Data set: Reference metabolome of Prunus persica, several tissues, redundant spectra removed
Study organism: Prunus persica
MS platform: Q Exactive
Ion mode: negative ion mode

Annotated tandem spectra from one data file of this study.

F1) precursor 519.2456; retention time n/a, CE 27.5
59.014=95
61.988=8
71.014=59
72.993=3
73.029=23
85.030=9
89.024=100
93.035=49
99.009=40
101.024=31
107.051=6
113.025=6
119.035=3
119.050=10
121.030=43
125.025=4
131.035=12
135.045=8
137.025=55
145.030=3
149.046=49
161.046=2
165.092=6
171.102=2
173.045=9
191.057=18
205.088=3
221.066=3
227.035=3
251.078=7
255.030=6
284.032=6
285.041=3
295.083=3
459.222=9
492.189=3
Assigned ions: 137.025 C7H5O3-, 89.024 C3H5O3-, 71.014 C3H3O2-, 59.014 C2H3O2-. Ion C24H39O12-, likely [M-H]- of C24H40O12; structure open. Confidence 0.90.

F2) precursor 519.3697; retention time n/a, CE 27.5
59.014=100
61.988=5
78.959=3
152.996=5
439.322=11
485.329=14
Not annotated.

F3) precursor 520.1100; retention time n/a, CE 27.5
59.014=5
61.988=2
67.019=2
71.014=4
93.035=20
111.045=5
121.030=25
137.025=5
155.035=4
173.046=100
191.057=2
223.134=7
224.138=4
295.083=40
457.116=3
Main product ions: 295.083 C14H15O7-, 173.046 C7H9O5-, 121.030 C7H5O2-. Formula C23H23NO13 ([M-H]-), rings plus double bonds: 13. No structure assigned.

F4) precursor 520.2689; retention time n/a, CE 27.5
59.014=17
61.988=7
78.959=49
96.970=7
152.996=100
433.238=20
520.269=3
Peaks explained: 433.238 C21H38O7P-, 152.996 C3H6O5P-, 96.970 H2O4P-, 78.959 O3P-, 59.014 C2H3O2-. Ion C24H43NO9P-, likely [M-H]- of C24H44NO9P; structure open. Confidence 0.98.

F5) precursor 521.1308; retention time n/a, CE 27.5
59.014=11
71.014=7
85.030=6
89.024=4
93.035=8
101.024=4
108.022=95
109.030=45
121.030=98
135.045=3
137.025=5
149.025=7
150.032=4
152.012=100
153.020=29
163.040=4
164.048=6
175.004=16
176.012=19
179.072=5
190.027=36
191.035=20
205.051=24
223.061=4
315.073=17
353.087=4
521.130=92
Fragment formulas: 121.030 C7H5O2-, 109.030 C6H5O2-. Ion C24H25O13-, likely [M-H]- of C24H26O13; structure open. Class: Organooxygen compounds. Confidence 0.98.
